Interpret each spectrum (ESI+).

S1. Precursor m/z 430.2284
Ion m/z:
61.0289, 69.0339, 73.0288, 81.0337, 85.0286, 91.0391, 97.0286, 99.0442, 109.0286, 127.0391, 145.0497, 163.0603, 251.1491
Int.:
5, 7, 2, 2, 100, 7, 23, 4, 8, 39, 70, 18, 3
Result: Likely formula C17H32O11 ([M+NH4]+, ion C17H36NO11+). Class: Fatty Acyls. Estimated probability 0.93. Eluted at 202 s.
Structure candidates for C17H32O11 [M+NH4]+, most likely first: CCCCCOC1OC(CO)C(OC2OC(CO)C(O)C(O)C2O)C(O)C1O: 0.07; CCCC(C)OC1OC(COC2OC(CO)C(O)C(O)C2O)C(O)C(O)C1O: 0.04; Isopentyl gentiobioside, CC(C)CCOC1OC(COC2OC(CO)C(O)C(O)C2O)C(O)C(O)C1O: 0.03; something else: 0.86
Peaks: m/z 61.0289 C2H5O2+; m/z 69.0339 C4H5O+; m/z 85.0286 C4H5O2+; m/z 91.0391 C3H7O3+; m/z 97.0286 C5H5O2+; m/z 99.0442 C5H7O2+; m/z 109.0286 C6H5O2+; m/z 127.0391 C6H7O3+; m/z 145.0497 C6H9O4+; m/z 163.0603 C6H11O5+

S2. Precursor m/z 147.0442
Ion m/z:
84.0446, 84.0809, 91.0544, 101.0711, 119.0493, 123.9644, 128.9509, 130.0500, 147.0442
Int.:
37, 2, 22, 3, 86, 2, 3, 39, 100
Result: The ion is C9H7O2+. Estimated probability 1.00. Eluted at 200 s.
Peaks: m/z 91.0544 C7H7+ (loss of C2O2); m/z 119.0493 C8H7O+ (loss of CO); m/z 147.0442 precursor

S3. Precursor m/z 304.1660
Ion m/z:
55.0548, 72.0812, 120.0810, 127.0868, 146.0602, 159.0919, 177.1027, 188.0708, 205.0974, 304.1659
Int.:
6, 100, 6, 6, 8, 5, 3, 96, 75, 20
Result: Level 2: Val-trp | C16H21N3O3 | [M+H]+ | O=C(NC(Cc1c[nH]c2ccccc12)C(=O)O)C(N)C(C)C. Compound class: Organic acids and derivatives / Carboxylic acids and derivatives. Eluted at 187 s.
Peaks: m/z 55.0548 C4H7+; m/z 72.0812 C4H10N+ valine immonium; m/z 120.0810 C8H10N+; m/z 127.0868 C6H11N2O+; m/z 146.0602 C9H8NO+; m/z 159.0919 C10H11N2+ tryptophan immonium; m/z 188.0708 C11H10NO2+; m/z 205.0974 C11H13N2O2+ (loss of C5H9NO); m/z 304.1659 precursor

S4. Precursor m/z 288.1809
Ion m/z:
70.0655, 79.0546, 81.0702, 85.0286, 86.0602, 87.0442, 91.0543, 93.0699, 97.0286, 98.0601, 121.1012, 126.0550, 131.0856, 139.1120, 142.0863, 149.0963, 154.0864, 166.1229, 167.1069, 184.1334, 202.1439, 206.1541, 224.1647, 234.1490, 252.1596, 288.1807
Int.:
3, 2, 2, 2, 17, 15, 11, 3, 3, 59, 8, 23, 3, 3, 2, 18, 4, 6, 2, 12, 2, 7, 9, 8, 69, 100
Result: Likely formula C14H25NO5 ([M+H]+, ion C14H26NO5+). Estimated probability 0.88. Eluted at 198 s.
Peaks: m/z 86.0602 C4H8NO+; m/z 87.0442 C4H7O2+; m/z 91.0543 C7H7+; m/z 97.0286 C5H5O2+; m/z 98.0601 C5H8NO+; m/z 121.1012 C9H13+; m/z 126.0550 C6H8NO2+; m/z 131.0856 C10H11+; m/z 149.0963 C10H13O+; m/z 154.0864 C8H12NO2+; m/z 166.1229 C10H16NO+; m/z 184.1334 C10H18NO2+; m/z 206.1541 C13H20NO+ (loss of CH6O4); m/z 224.1647 C13H22NO2+ (loss of CH2O2 + H2O); m/z 234.1490 C14H20NO2+ (loss of 3 H2O); m/z 252.1596 C14H22NO3+ (loss of 2 H2O); m/z 288.1807 precursor

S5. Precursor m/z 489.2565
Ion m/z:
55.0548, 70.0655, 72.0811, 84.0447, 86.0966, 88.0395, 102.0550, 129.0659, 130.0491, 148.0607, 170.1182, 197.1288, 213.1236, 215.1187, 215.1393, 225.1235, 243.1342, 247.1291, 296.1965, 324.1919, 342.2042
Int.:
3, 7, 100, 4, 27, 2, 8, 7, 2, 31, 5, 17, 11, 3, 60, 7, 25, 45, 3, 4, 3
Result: Likely formula C21H36N4O9 ([M+H]+, ion C21H37N4O9+). Class: Polypeptides. Estimated probability 1.00. Eluted at 193 s.
Structure candidates for C21H36N4O9 [M+H]+, most likely first: CC(C)CC(NC(=O)C(N)CCC(=O)O)C(=O)NC(C(=O)NC(CCC(=O)O)C(=O)O)C(C)C (in silico): 0.06; CCC(C)C(NC(=O)C(N)CCC(=O)O)C(=O)NC(C(=O)NC(CCC(=O)O)C(=O)O)C(C)C (in silico): 0.04; something else: 0.90
Peaks: m/z 70.0655 C4H8N+; m/z 72.0811 C4H10N+; m/z 84.0447 C4H6NO+; m/z 86.0966 C5H12N+; m/z 102.0550 C4H8NO2+; m/z 129.0659 C5H9N2O2+; m/z 148.0607 C5H10NO4+; m/z 170.1182 C9H16NO2+; m/z 197.1288 C10H17N2O2+; m/z 213.1236 C10H17N2O3+; m/z 215.1393 C10H19N2O3+; m/z 225.1235 C11H17N2O3+; m/z 243.1342 C11H19N2O4+; m/z 247.1291 C10H19N2O5+; m/z 324.1919 C16H26N3O4+

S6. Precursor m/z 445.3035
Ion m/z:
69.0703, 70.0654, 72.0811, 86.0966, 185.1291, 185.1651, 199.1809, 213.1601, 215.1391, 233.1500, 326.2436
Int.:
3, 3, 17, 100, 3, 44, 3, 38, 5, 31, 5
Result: Likely formula C21H40N4O6 ([M+H]+, ion C21H41N4O6+). Estimated probability 0.98. Eluted at 194 s.
Peaks: m/z 72.0811 C4H10N+; m/z 86.0966 C5H12N+; m/z 185.1651 C10H21N2O+; m/z 213.1601 C11H21N2O2+; m/z 215.1391 C10H19N2O3+; m/z 233.1500 C10H21N2O4+; m/z 326.2436 C17H32N3O3+

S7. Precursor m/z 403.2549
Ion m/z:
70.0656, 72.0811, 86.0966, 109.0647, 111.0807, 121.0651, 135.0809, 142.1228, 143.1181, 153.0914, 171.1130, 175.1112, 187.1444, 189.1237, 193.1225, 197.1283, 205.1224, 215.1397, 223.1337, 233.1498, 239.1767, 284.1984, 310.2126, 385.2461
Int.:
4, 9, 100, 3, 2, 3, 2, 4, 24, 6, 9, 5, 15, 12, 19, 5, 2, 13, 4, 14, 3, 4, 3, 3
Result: Likely formula C18H34N4O6 ([M+H]+, ion C18H35N4O6+). Class: Polypeptides. Estimated probability 0.95. Eluted at 198 s.
Peaks: m/z 72.0811 C4H10N+; m/z 86.0966 C5H12N+; m/z 142.1228 C8H16NO+; m/z 143.1181 C7H15N2O+; m/z 153.0914 C9H13O2+; m/z 171.1130 C8H15N2O2+; m/z 175.1112 C12H15O+; m/z 187.1444 C9H19N2O2+; m/z 189.1237 C8H17N2O3+; m/z 193.1225 C12H17O2+; m/z 197.1283 C10H17N2O2+; m/z 215.1397 C10H19N2O3+; m/z 233.1498 C10H21N2O4+

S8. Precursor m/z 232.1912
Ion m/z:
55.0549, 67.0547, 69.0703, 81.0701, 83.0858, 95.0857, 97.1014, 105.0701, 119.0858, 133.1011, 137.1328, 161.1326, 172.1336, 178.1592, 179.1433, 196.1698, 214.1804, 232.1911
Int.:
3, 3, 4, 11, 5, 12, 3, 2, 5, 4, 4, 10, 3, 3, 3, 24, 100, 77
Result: Likely formula C12H25NO3 ([M+H]+, ion C12H26NO3+). Estimated probability 0.80. Eluted at 205 s.
Peaks: m/z 69.0703 C5H9+; m/z 81.0701 C6H9+; m/z 83.0858 C6H11+; m/z 95.0857 C7H11+; m/z 119.0858 C9H11+; m/z 161.1326 C12H17+ (loss of H9NO3); m/z 196.1698 C12H22NO+ (loss of 2 H2O); m/z 214.1804 C12H24NO2+ (loss of H2O); m/z 232.1911 precursor

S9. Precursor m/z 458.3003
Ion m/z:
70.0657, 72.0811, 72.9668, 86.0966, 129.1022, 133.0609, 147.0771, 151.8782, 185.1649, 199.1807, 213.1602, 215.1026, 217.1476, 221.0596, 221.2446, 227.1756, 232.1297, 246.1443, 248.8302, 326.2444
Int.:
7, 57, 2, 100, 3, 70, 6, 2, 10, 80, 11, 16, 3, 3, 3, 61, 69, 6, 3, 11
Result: Likely formula C21H39N5O6 ([M+H]+, ion C21H40N5O6+). Class: Polypeptides. Estimated probability 0.92. Eluted at 190 s.
Peaks: m/z 70.0657 C4H8N+; m/z 72.0811 C4H10N+; m/z 86.0966 C5H12N+; m/z 133.0609 C4H9N2O3+; m/z 147.0771 C5H11N2O3+; m/z 185.1649 C10H21N2O+; m/z 199.1807 C11H23N2O+; m/z 213.1602 C11H21N2O2+; m/z 215.1026 C9H15N2O4+; m/z 227.1756 C12H23N2O2+; m/z 232.1297 C9H18N3O4+; m/z 246.1443 C10H20N3O4+; m/z 326.2444 C17H32N3O3+

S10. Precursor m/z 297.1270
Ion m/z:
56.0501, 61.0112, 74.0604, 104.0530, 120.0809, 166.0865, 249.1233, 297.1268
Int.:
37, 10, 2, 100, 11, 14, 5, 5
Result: C14H20N2O3S, seen as [M+H]+. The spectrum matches H-Met-Phe-OH, OC(=O)C(Cc1ccccc1)NC(=O)C(N)CCSC (MSI level 2). Regioisomers cannot be ruled out by MS2. Class: Carboxylic acids and derivatives. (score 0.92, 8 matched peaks). Eluted at 194 s.
Peaks: m/z 56.0501 C3H6N+; m/z 61.0112 C2H5S+; m/z 74.0604 C3H8NO+; m/z 104.0530 C4H10NS+; m/z 120.0809 C8H10N+ phenylalanine immonium; m/z 166.0865 C9H12NO2+; m/z 249.1233 C13H17N2O3+ (loss of CH4S); m/z 297.1268 precursor

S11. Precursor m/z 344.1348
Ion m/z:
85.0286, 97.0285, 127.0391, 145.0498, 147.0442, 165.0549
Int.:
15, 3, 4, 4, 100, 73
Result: Likely formula C15H18O8 ([M+NH4]+, ion C15H22NO8+). Class: Organooxygen compounds. Estimated probability 1.00. Eluted at 200 s.
Structure candidates for C15H18O8 [M+NH4]+, most likely first: O=C(O)C=Cc1ccc(OC2OC(CO)C(O)C(O)C2O)cc1: 0.30; Coumaroyl Hexoside, O=C(C=Cc1ccc(O)cc1)OC1OC(CO)C(O)C(O)C1O: 0.08; O=C(O)C=Cc1ccccc1OC1OC(CO)C(O)C(O)C1O: 0.05; something else: 0.57
Peaks: m/z 85.0286 C4H5O2+; m/z 145.0498 C6H9O4+; m/z 147.0442 C9H7O2+; m/z 165.0549 C9H9O3+

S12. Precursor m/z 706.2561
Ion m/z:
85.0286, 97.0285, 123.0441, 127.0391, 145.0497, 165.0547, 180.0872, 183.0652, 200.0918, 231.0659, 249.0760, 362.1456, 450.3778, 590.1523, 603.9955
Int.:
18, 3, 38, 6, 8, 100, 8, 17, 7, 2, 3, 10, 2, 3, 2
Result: Likely formula C30H40O18 ([M+NH4]+, ion C30H44NO18+). Estimated probability 0.88. Eluted at 191 s.
Peaks: m/z 85.0286 C4H5O2+; m/z 123.0441 C7H7O2+; m/z 127.0391 C6H7O3+; m/z 145.0497 C6H9O4+; m/z 165.0547 C9H9O3+; m/z 180.0872 C6H14NO5+; m/z 183.0652 C9H11O4+; m/z 200.0918 C9H14NO4+; m/z 362.1456 C15H24NO9+

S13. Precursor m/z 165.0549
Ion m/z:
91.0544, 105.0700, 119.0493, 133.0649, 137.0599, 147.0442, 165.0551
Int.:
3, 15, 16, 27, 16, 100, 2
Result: The ion is C9H9O3+. Class: Cinnamic acids and derivatives. Estimated probability 1.00. Eluted at 201 s.
Peaks: m/z 119.0493 C8H7O+ (loss of CH2O2); m/z 137.0599 C8H9O2+ (loss of CO); m/z 147.0442 C9H7O2+ (loss of H2O); m/z 165.0551 precursor

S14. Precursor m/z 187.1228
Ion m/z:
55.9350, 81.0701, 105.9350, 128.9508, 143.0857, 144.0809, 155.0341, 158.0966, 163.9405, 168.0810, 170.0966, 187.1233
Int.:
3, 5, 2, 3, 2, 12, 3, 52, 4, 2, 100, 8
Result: Likely formula C12H14N2 ([M+H]+, ion C12H15N2+). Estimated probability 0.99. Eluted at 189 s.
Structure candidates for C12H14N2 [M+H]+, most likely first: Tetrahydroharman, CC1NCCc2c1[nH]c1ccccc21: 0.30; 1-methyl-2,3,4,5-tetrahydro-1H-pyrido[4,3-b]indole, CC1NCCc2[nH]c3ccccc3c21: 0.06; CC1NCCc2c[nH]c3cccc1c23: 0.03; something else: 0.61
Peaks: m/z 81.0701 C6H9+; m/z 144.0809 C10H10N+ (loss of C2H5N); m/z 158.0966 C11H12N+ (loss of CH3N); m/z 170.0966 C12H12N+ (loss of NH3); m/z 187.1233 precursor

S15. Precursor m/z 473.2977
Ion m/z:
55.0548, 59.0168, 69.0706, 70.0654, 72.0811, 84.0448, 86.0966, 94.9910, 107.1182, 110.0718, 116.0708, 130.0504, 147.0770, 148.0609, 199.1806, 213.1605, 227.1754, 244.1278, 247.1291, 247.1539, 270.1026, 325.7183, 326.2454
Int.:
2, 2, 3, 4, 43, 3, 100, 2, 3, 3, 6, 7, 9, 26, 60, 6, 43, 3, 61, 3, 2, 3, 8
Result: Likely formula C22H40N4O7 ([M+H]+, ion C22H41N4O7+). Estimated probability 0.96. Eluted at 200 s.
Peaks: m/z 70.0654 C4H8N+; m/z 72.0811 C4H10N+; m/z 86.0966 C5H12N+; m/z 116.0708 C5H10NO2+; m/z 130.0504 C5H8NO3+; m/z 147.0770 C5H11N2O3+; m/z 148.0609 C5H10NO4+; m/z 199.1806 C11H23N2O+; m/z 213.1605 C11H21N2O2+; m/z 227.1754 C12H23N2O2+; m/z 247.1291 C10H19N2O5+

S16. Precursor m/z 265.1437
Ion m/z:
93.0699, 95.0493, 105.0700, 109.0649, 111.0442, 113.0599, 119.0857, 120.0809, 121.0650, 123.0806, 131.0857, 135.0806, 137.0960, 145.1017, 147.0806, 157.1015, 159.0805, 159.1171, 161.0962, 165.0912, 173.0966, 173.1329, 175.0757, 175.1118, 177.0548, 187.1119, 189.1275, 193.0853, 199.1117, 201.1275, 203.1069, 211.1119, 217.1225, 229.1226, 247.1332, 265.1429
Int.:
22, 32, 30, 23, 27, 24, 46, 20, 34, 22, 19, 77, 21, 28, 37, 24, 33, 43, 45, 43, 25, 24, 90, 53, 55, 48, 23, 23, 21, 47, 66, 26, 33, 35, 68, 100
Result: The ion is best explained as C15H21O4+. Eluted at 189 s.
Peaks: m/z 93.0699 C7H9+; m/z 95.0493 C6H7O+; m/z 105.0700 C8H9+; m/z 109.0649 C7H9O+; m/z 111.0442 C6H7O2+; m/z 113.0599 C6H9O2+; m/z 119.0857 C9H11+; m/z 121.0650 C8H9O+; m/z 123.0806 C8H11O+; m/z 131.0857 C10H11+; m/z 135.0806 C9H11O+; m/z 137.0960 C9H13O+; m/z 145.1017 C11H13+; m/z 147.0806 C10H11O+; m/z 157.1015 C12H13+; m/z 159.0805 C11H11O+; m/z 159.1171 C12H15+; m/z 161.0962 C11H13O+; m/z 165.0912 C10H13O2+; m/z 173.0966 C12H13O+ (loss of C3H8O3); m/z 173.1329 C13H17+ (loss of C2H4O4); m/z 175.0757 C11H11O2+ (loss of C4H10O2); m/z 175.1118 C12H15O+ (loss of C3H6O3); m/z 177.0548 C10H9O3+ (loss of C5H12O); m/z 187.1119 C13H15O+ (loss of C2H6O3); m/z 189.1275 C13H17O+ (loss of C2H4O3); m/z 193.0853 C11H13O3+ (loss of C4H8O); m/z 199.1117 C14H15O+ (loss of CH6O3); m/z 201.1275 C14H17O+ (loss of CH2O2 + H2O); m/z 203.1069 C13H15O2+ (loss of C2H6O2); m/z 211.1119 C15H15O+ (loss of 3 H2O); m/z 217.1225 C14H17O2+ (loss of CH4O2); m/z 229.1226 C15H17O2+ (loss of 2 H2O); m/z 247.1332 C15H19O3+ (loss of H2O); m/z 265.1429 precursor

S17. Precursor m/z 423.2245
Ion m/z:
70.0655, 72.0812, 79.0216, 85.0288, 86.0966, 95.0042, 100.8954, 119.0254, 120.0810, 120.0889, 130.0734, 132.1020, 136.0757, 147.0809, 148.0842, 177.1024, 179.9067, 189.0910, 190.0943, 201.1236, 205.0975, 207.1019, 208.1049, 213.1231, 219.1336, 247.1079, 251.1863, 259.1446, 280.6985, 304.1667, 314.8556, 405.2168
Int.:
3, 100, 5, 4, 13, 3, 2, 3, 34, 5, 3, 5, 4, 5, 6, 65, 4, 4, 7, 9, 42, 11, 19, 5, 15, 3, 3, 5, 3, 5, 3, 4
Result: Likely formula C20H30N4O6 ([M+H]+, ion C20H31N4O6+). Class: Polypeptides. Estimated probability 0.96. Eluted at 187 s.
Structure candidates for C20H30N4O6 [M+H]+, most likely first: CC(C)C(NC(=O)C(Cc1ccccc1)NC(=O)CN)C(=O)NC(C(=O)O)C(C)O (in silico): 0.13; something else: 0.87
Peaks: m/z 72.0812 C4H10N+; m/z 85.0288 C4H5O2+; m/z 86.0966 C5H12N+; m/z 120.0810 C8H10N+; m/z 132.1020 C6H14NO2+; m/z 147.0809 C10H11O+; m/z 177.1024 C10H13N2O+; m/z 189.0910 C12H13O2+; m/z 201.1236 C9H17N2O3+; m/z 205.0975 C11H13N2O2+; m/z 213.1231 C10H17N2O3+; m/z 219.1336 C9H19N2O4+; m/z 259.1446 C15H19N2O2+; m/z 304.1667 C16H22N3O3+

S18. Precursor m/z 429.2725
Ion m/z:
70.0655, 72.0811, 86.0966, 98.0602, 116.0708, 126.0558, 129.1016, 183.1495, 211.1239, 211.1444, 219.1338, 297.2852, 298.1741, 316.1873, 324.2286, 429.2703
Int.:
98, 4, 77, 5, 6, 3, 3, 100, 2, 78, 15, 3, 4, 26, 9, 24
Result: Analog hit: diprotin A | CCC(C)C(N)C(=O)N1CCCC1C(=O)NC(C(=O)O)C(C)CC | [M+H]+ | delta +87.0320 | +C3H5NO2. That gives C20H36N4O6 ([M+H]+). The scaffold is a hypothesis. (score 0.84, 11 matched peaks). Eluted at 195 s.
Peaks: m/z 70.0655 C4H8N+; m/z 72.0811 C4H10N+; m/z 86.0966 C5H12N+; m/z 98.0602 C5H8NO+; m/z 116.0708 C5H10NO2+; m/z 126.0558 C6H8NO2+; m/z 129.1016 C6H13N2O+; m/z 183.1495 C10H19N2O+; m/z 211.1444 C11H19N2O2+; m/z 219.1338 C9H19N2O4+; m/z 316.1873 C14H26N3O5+; m/z 429.2703 precursor

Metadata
Acquired on: Q Exactive
Sample: method: reverse phase C18, positive ESI, Q Exactive; extract: methanol-water 1:1; material: Tomato
Study: Burger ingredients common human diet
Keywords: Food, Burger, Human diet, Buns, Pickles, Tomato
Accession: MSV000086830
